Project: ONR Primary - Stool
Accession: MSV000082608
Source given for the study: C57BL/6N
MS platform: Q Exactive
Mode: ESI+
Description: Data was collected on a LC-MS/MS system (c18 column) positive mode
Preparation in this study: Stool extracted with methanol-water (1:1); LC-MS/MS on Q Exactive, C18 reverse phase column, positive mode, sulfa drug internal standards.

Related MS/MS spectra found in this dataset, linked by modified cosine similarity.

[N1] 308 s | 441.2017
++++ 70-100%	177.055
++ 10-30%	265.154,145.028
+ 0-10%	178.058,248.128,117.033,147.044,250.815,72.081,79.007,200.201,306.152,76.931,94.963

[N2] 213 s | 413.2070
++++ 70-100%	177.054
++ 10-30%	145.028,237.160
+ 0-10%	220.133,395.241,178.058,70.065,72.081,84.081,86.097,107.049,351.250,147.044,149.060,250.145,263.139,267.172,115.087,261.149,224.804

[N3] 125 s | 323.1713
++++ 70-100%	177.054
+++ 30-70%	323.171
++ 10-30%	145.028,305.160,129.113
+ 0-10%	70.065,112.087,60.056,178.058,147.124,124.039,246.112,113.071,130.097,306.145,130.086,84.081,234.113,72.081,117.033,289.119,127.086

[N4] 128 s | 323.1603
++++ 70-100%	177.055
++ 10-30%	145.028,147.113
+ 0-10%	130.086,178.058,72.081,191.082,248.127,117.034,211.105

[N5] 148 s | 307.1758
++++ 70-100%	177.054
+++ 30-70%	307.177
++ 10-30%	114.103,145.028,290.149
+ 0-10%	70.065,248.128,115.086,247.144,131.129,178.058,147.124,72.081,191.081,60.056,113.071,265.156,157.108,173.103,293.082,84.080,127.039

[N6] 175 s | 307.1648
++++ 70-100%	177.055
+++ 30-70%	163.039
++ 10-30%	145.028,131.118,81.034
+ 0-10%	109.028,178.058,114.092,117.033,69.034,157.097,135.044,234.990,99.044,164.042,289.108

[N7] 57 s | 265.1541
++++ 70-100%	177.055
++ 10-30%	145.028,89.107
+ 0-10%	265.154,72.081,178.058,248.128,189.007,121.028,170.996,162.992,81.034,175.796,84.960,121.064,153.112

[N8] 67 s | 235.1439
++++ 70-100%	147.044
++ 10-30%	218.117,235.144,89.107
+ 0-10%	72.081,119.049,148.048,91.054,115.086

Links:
N4 - N7: 58.006 (+C2H2O2)
N7 - N8: 30.010 (+CH2O)
N6 - N7: 42.011 (+C2H2O)
N5 - N7: 42.022 (+CH2N2)
N3 - N7: 58.017 (+CH2N2O)
N1 - N4: 118.041 (+C8H6O)
N2 - N4: 90.047 (+C7H6)

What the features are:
N7: Fragments: 177.055 C10H9O3+, 145.028 C9H5O2+. Putatively Feruloylputrescine (C14H20N2O3, [M+H]+): COc1cc(C=CC(=O)NCCCCN)ccc1O
N4: Level 3: related to the [M+H]+ ion of Feruloylputrescine, COc1cc(C=CC(=O)NCCCCN)ccc1O, with +C2H2O2 (+58.0055 Da). That gives C16H22N2O5 ([M+H]+). The scaffold is a hypothesis.
N8: C13H18N2O2, [M+H]+: Coumaroyl putrescin or an isomer (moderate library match). c1(O)ccc(C=CC(=O)NCCCCN)cc1. Class: Phenylpropanoids and polyketides > Cinnamic acids and derivatives.
N6: C16H22N2O4, [M+H]+: N-(4-acetamidobutyl)-3-(4-hydroxy-3-methoxyphenyl)prop-2-enamide or an isomer (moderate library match). COc1cc(C=CC(=O)NCCCCNC(C)=O)ccc1O. Belongs to Phenylpropanoids and polyketides / Cinnamic acids and derivatives.
N5: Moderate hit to Feruloyl agmatine, COc1cc(C=CC(=O)NCCCCN=C(N)N)ccc1O; C15H22N4O3 as [M+H]+. The formula is firmer than the structure.
N3: Peaks explained: 305.160 C15H21N4O3+, 177.054 C10H9O3+, 145.028 C9H5O2+. Ion C15H23N4O4+, likely [M+H]+ of C15H22N4O4; structure open. (p = 0.94)
N1: [M+H]+ of C24H28N2O6. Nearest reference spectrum Diferuloyl putrescine, COc1cc(C=CC(=O)NCCCCNC(=O)C=Cc2ccc(O)c(OC)c2)ccc1O; the fit is partial, so an isomer is as likely.
N2: Fragments: 263.139 C14H19N2O3+, 237.160 C13H21N2O2+, 220.133 C13H18NO2+, 177.054 C10H9O3+, 149.060 C9H9O2+, 145.028 C9H5O2+. Level 3: related to the [M+H]+ ion of Diferuloyl putrescine, COc1cc(C=CC(=O)NCCCCNC(=O)C=Cc2ccc(O)c(OC)c2)ccc1O, with -CO (-27.9949 Da). Ion C23H29N2O5+, neutral C23H28N2O5. The formula is firmer than the structure.
